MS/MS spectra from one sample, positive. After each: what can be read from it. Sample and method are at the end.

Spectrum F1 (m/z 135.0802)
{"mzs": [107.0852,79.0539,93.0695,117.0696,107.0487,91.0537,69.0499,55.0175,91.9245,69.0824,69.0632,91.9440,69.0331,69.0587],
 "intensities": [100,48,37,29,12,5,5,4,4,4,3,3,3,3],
 "annotation": ["C8H11+ loss of CO","C6H7+ loss of C3H4O","C7H9+ loss of C2H2O","C9H9+ loss of H2O","C7H7O+ loss of C2H4","C7H7+ loss of C2H4O","","C3H3O+ loss of C6H8","","","","","",""]}
-> Ion formula C9H11O+; adduct and structure open. tR 6.2 min.

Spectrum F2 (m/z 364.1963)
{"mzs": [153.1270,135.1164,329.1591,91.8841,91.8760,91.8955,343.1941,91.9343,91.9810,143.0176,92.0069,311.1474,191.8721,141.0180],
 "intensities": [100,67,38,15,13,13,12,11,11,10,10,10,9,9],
 "annotation": ["C10H17O+","C10H15+","C16H25O7+ loss of H2O + NH3","","","","","","","","","C16H23O6+ loss of 2 H2O + NH3","","C6H5O4+"]}
-> Ion formula C16H30NO8+; adduct and structure open. tR 5.4 min.

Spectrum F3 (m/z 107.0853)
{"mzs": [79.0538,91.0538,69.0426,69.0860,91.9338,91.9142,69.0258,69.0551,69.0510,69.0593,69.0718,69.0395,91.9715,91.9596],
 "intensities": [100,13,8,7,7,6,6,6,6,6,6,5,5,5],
 "annotation": ["C6H7+ loss of C2H4","C7H7+ loss of CH4","","","","","","","","","","","",""]}
-> Ion formula C8H11+; adduct and structure open. tR 6.2 min.

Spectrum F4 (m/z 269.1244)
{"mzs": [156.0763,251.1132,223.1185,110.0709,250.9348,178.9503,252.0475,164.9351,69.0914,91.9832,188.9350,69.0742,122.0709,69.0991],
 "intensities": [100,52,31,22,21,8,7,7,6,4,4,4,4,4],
 "annotation": ["C6H10N3O2+","C11H15N4O3+ loss of H2O","C10H15N4O2+ loss of CH2O2","C5H8N3+","","","","","","","","","",""]}
-> Ion C11H17N4O4+, likely [M+H]+ of C11H16N4O4; structure open. Class: Carboxylic acids and derivatives. tR 1.0 min.
Ranked candidates for C11H16N4O4 [M+H]+: Hydroxyprolyl-Histidine, O=C(O)C(Cc1cnc[nH]1)NC(=O)C1CC(O)CN1 (0.06) | N-Acetyl-L-carnosine, CC(=O)NCCC(=O)NC(Cc1cnc[nH]1)C(=O)O (0.04) | other (0.90)

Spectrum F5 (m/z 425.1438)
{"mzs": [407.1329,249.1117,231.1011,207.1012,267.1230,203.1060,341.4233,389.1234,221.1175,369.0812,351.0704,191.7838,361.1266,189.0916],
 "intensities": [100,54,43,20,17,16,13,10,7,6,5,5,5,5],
 "annotation": ["C20H23O9+ loss of H2O","C14H17O4+","C14H15O3+","C12H15O3+","C14H19O5+","C13H15O2+","","C20H21O8+ loss of 2 H2O","C13H17O3+","C16H17O10+ loss of C4H8","C16H15O9+ loss of C4H10O","","C19H21O7+ loss of CH2O2 + H2O",""]}
-> Ion formula C20H25O10+; adduct and structure open. tR 6.3 min.

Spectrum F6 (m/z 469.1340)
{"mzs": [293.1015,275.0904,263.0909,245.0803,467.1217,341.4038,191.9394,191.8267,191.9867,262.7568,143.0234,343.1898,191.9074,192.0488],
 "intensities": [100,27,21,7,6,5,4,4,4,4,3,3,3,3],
 "annotation": ["C15H17O6+","C15H15O5+","C14H15O5+","C14H13O4+","","","","","","","","","",""]}
-> Ion formula C21H25O12+; adduct and structure open. tR 4.1 min.

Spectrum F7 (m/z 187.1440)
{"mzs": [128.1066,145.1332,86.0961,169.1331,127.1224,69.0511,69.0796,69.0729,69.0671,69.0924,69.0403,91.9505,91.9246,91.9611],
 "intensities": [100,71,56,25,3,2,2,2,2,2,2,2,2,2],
 "annotation": ["C7H14NO+ loss of C2H5NO","C7H17N2O+ loss of C2H2O","C5H12N+","C9H17N2O+ loss of H2O","","","","","","","","","",""]}
-> Putatively N-(5-acetamidopentyl)acetamide (C9H18N2O2, [M+H]+): CC(=O)NCCCCCNC(C)=O. Class: Organic acids and derivatives / Carboxylic acids and derivatives. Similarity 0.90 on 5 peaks. tR 3.4 min.

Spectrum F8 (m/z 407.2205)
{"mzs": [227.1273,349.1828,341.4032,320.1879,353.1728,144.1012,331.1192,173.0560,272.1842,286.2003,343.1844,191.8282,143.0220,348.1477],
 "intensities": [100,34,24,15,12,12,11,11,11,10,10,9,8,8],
 "annotation": ["C12H19O4+","","","C15H30NO4S+ loss of C3H5NO2","C14H29N2O6S+ loss of C4H6","C7H14NO2+","","C6H9N2O4+","C14H26NO4+","C15H28NO4+","C16H27N2O6+ loss of C2H8S","","","C15H26NO6S+ loss of C3H9N"]}
-> Ion formula C18H35N2O6S+; adduct and structure open. tR 5.0 min.

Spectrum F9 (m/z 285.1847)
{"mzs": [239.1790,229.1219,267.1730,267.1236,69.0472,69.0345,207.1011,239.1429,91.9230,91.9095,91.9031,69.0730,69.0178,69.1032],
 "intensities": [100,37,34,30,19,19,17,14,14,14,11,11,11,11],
 "annotation": ["C18H23+ loss of CH2O2","C15H17O2+ loss of C4H8","C19H23O+ loss of H2O","","","","","C17H19O+ loss of C2H6O","","","","","",""]}
-> Ion formula C19H25O2+; adduct and structure open. tR 5.8 min.

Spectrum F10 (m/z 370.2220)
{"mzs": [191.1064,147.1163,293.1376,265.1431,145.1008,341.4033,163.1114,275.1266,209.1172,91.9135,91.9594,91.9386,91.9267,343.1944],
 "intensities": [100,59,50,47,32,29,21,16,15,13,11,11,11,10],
 "annotation": ["C12H15O2+","C11H15+","C16H21O5+ loss of C3H11NO","C15H21O4+","C11H13+","","C11H15O+","C16H19O4+ loss of C3H13NO2","C12H17O3+","","","","",""]}
-> Ion formula C19H32NO6+; adduct and structure open. tR 6.3 min.

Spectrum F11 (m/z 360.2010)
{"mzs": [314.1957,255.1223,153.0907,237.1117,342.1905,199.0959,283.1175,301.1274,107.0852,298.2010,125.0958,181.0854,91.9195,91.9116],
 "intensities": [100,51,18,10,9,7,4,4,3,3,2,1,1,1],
 "annotation": ["C16H28NO5+ loss of CH2O2","C13H19O5+","C9H13O2+","","C17H28NO6+ loss of H2O","C10H15O4+","C14H19O6+ loss of C3H11NO","","","","","","",""]}
-> Ion C17H30NO7+, likely [M+H]+ of C17H29NO7; structure open. tR 4.2 min.

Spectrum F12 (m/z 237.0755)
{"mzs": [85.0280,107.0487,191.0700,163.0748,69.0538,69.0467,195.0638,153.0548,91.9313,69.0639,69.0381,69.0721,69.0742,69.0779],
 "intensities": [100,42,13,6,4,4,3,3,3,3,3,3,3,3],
 "annotation": ["C4H5O2+","C7H7O+","C11H11O3+ loss of CH2O2","C10H11O2+ loss of C2H2O3","","","","","","","","","",""]}
-> Ion C12H13O5+, likely [M+H]+ of C12H12O5; structure open. tR 3.8 min.
Ranked candidates for C12H12O5 [M+H]+: Radicinin, CC=Cc1cc2c(c(=O)o1)C(=O)C(O)C(C)O2 (0.27) | BSM3, CC1(O)CC(=O)c2c(CC(=O)O)cccc2O1 (0.05) | other (0.68)

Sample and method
Organism or sample type: Homo sapiens
Mass spectrometer: LTQ Orbitrap
Material: urine
Method: positive ionization, DDA, LTQ Orbitrap
Treatment: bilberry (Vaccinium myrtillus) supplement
Time: 0 min
Dataset: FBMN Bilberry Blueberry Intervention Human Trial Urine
